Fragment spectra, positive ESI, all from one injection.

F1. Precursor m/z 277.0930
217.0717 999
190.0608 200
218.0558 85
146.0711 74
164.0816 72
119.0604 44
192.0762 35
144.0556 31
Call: Main product ions: 218.0558 C10H8N3O3+, 217.0717 C10H9N4O2+, 190.0608 C9H8N3O2+, 164.0816 C8H10N3O+, 146.0711 C8H8N3+, 119.0604 C7H7N2+. Likely formula C12H12N4O4 ([M+H]+, ion C12H13N4O4+). (p = 0.86). Energy setting: 27.5.

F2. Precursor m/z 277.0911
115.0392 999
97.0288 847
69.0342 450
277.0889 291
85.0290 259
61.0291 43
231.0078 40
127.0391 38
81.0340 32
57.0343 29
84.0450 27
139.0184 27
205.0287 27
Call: Likely formula C11H16O8 ([M+H]+, ion C11H17O8+). (p = 0.98). Energy setting: 27.5.
Ranked candidates for C11H16O8 [M+H]+: Ranunculin, O=C1C=CC(COC2OC(CO)C(O)C(O)C2O)O1, p=44%; Siphonoside, O=C1C=C(COC2OC(CO)C(O)C(O)C2O)CO1, p=6%; O=C1C=CC(OC2OC(CO)C(O)C(O)C2O)CO1, p=6%; CC1=CC(OC2OC(CO)C(O)C(O)C2O)OC1=O (in silico), p=5%; none of these, p=39%

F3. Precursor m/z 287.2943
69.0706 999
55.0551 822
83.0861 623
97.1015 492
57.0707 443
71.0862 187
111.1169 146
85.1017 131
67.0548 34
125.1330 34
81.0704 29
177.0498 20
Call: Peaks explained: 97.1015 C7H13+, 83.0861 C6H11+, 69.0706 C5H9+, 55.0551 C4H7+. Likely formula C18H38O2 ([M+H]+, ion C18H39O2+). (p = 0.99). Energy setting: 27.5.

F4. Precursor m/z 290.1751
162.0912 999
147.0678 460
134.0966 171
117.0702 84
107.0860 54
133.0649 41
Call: Assigned ions: 162.0912 C10H12NO+, 134.0966 C9H12N+. The ion is C17H24NO3+. (p = 0.98). Energy setting: 27.5.

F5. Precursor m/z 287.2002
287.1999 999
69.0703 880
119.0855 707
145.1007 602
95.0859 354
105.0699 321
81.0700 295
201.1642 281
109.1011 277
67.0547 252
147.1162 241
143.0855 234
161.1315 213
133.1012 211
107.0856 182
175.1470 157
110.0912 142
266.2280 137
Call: The ion is C19H27O2+. (p = 0.96). Energy setting: 27.5.

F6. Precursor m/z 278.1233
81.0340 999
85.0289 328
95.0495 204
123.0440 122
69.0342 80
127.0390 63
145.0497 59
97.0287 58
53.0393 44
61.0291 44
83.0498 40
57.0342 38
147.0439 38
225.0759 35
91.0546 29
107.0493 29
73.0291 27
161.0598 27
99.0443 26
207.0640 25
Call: Main product ions: 123.0440 C7H7O2+, 85.0289 C4H5O2+, 81.0340 C5H5O+, 69.0342 C4H5O+. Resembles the [M+NH4]+ spectrum of 2-Hydroxy-4-(2-hydroxyethyl)phenyl-beta-D-glucopyranoside (OCCc1ccc(OC2OC(CO)C(O)C(O)C2O)c(O)c1, m/z 334.1496); the precursor differs by -C3H4O. (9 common, 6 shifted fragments) Likely C11H16O7, observed as [M+NH4]+. The formula is firmer than the structure. Energy setting: 27.5.

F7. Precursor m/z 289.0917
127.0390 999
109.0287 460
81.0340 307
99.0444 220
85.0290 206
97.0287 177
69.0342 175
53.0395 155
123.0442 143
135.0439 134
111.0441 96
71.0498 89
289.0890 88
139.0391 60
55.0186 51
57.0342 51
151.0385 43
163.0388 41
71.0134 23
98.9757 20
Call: The ion is C12H17O8+. (p = 1.00). Energy setting: 27.5.

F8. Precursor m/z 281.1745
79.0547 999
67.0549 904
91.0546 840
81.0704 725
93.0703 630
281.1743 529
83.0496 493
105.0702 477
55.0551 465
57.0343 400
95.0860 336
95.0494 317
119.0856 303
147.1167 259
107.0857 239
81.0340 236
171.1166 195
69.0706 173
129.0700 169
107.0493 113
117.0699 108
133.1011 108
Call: The ion is C16H25O4+. (p = 1.00). Energy setting: 27.5.

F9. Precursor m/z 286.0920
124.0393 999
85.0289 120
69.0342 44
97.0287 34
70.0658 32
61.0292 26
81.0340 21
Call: The ion is C12H16NO7+. (p = 1.00). Energy setting: 27.5.

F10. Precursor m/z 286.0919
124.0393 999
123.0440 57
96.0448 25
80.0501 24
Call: Fragment formulas: 124.0393 C6H6NO2+, 123.0440 C7H7O2+. The ion is C12H16NO7+. (p = 1.00). Energy setting: 27.5.
Ranked candidates: Buchananine, O=C(OCC1OC(O)C(O)C(O)C1O)c1cccnc1 as [M+H]+, p=25%; O=CC(O)C(O)C(O)C(O)COC(=O)c1ccncc1 as [M+H]+, p=6%; O=CC(O)C(O)C(O)C(O)COC(=O)c1cccnc1 as [M+H]+, p=5%; N-Glucosylnicotinate, O=C(O)c1ccc[n+](C2OC(CO)C(O)C(O)C2O)c1 as [M]+, p=3%; none of these, p=61%

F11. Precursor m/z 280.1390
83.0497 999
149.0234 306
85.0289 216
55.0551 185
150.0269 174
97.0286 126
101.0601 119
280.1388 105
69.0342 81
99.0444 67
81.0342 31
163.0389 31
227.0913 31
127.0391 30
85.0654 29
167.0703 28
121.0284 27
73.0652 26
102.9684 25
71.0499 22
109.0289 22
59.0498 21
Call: Likely formula C11H18O7 ([M+NH4]+, ion C11H22NO7+). (p = 0.96). Energy setting: 27.5.

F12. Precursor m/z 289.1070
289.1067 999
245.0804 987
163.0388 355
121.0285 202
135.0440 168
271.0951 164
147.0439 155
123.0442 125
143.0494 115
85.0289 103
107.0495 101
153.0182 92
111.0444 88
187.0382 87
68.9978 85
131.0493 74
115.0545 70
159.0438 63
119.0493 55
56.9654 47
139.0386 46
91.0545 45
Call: Likely formula C16H16O5 ([M+H]+, ion C16H17O5+). (p = 0.84). Energy setting: 27.5.

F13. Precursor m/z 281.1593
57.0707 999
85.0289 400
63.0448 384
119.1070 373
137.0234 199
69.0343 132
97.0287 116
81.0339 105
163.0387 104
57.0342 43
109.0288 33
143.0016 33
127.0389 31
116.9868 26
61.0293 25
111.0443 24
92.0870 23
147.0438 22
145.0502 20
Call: Fragment formulas: 119.1070 C6H15O2+, 85.0289 C4H5O2+, 63.0448 C2H7O2+, 57.0707 C4H9+. Likely formula C12H24O7 ([M+H]+, ion C12H25O7+). (p = 0.95). Energy setting: 27.5.
Ranked candidates for C12H24O7 [M+H]+: 2-(2-butoxyethoxy)-6-(hydroxymethyl)oxane-3,4,5-triol, CCCCOCCOC1OC(CO)C(O)C(O)C1O (in silico), p=22%; none of these, p=78%

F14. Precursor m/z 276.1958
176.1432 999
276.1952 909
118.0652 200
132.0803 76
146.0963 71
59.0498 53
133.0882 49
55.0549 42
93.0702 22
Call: Assigned ions: 176.1432 C12H18N+, 146.0963 C10H12N+, 132.0803 C9H10N+, 118.0652 C8H8N+, 59.0498 C3H7O+, 55.0549 C4H7+. The ion is C17H26NO2+. (p = 0.99). Energy setting: 27.5.

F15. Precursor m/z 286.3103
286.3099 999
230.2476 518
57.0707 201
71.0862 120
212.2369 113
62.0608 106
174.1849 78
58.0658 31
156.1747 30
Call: Likely formula C18H39NO ([M+H]+, ion C18H40NO+). (p = 0.91). Energy setting: 27.5.

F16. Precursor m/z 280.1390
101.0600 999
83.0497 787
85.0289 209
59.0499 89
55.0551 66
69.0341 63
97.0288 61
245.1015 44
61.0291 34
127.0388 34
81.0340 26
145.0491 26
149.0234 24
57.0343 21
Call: Fragments: 101.0600 C5H9O2+, 85.0289 C4H5O2+, 83.0497 C5H7O+, 59.0499 C3H7O+. The ion is C11H22NO7+. (p = 1.00). Energy setting: 27.5.

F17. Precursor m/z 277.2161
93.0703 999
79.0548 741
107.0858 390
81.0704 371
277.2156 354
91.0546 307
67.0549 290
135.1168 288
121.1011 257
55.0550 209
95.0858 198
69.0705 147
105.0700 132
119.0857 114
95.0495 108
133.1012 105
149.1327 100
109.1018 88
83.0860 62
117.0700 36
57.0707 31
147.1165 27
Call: The ion is C18H29O2+. (p = 1.00). Energy setting: 27.5.

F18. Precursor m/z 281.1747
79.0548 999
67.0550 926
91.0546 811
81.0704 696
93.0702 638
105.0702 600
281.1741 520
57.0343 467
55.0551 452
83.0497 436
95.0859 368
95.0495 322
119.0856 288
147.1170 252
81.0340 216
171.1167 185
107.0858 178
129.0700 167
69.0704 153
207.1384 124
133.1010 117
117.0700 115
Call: The ion is C16H25O4+. (p = 1.00). Energy setting: 27.5.

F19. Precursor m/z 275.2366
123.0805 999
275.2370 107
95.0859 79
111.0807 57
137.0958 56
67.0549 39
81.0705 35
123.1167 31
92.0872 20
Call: Assigned ions: 123.0805 C8H11O+, 111.0807 C7H11O+, 95.0859 C7H11+. The ion is C19H31O+. (p = 1.00). Energy setting: 27.5.

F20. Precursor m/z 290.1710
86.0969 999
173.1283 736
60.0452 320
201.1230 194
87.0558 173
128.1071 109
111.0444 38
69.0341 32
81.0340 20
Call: Likely formula C12H23N3O5 ([M+H]+, ion C12H24N3O5+). (p = 0.96). Energy setting: 27.5.
Ranked candidates for C12H23N3O5 [M+H]+: Ser-Ile-Ala, CCC(C)C(NC(=O)C(N)CO)C(=O)NC(C)C(=O)O, p=7%; Leu-Ser-Ala, CC(C)CC(N)C(=O)NC(CO)C(=O)NC(C)C(=O)O, p=5%; Ser-Leu-Ala, CC(C)CC(NC(=O)C(N)CO)C(=O)NC(C)C(=O)O, p=5%; none of these, p=83%

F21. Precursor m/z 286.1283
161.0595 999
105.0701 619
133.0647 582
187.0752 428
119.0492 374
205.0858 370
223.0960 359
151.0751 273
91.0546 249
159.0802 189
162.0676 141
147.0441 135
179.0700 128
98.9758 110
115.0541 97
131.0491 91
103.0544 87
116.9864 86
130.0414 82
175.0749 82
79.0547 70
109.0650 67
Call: Best ion formula, uncertain: C13H20NO6+. (p = 0.89). Energy setting: 27.5.

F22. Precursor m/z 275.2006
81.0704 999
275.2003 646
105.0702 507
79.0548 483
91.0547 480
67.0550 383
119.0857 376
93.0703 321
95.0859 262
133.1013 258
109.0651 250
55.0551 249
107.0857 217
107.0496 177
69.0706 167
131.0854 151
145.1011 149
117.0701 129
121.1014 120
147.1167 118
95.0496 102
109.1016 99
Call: The ion is C18H27O2+. (p = 1.00). Energy setting: 27.5.

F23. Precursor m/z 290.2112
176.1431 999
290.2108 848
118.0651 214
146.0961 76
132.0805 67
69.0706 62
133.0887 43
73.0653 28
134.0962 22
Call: The ion is C18H28NO2+. (p = 0.99). Energy setting: 27.5.

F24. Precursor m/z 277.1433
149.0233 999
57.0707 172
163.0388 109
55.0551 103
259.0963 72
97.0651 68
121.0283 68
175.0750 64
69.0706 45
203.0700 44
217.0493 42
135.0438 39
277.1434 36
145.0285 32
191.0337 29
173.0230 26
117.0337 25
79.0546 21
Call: The ion is C16H21O4+. (p = 1.00). Energy setting: 27.5.
Ranked candidates for C16H20O4 [M+H]+: Phthalic acid, isobutyl 2-methylallyl ester, C=C(C)COC(=O)c1ccccc1C(=O)OCC(C)C, p=9%; C=C(C)COC(=O)c1ccccc1C(=O)OCCCC (in silico), p=4%; none of these, p=87%

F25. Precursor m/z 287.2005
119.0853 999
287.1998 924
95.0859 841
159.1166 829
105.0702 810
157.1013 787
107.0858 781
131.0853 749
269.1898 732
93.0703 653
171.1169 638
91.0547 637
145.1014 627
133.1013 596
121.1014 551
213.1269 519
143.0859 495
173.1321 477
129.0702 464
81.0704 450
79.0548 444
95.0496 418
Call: Peaks explained: 119.0853 C9H11+, 95.0859 C7H11+. The ion is C19H27O2+. (p = 1.00). Energy setting: 27.5.

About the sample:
Source given for the study: Alsophila spinulosa
Acquired on: Q Exactive
Study: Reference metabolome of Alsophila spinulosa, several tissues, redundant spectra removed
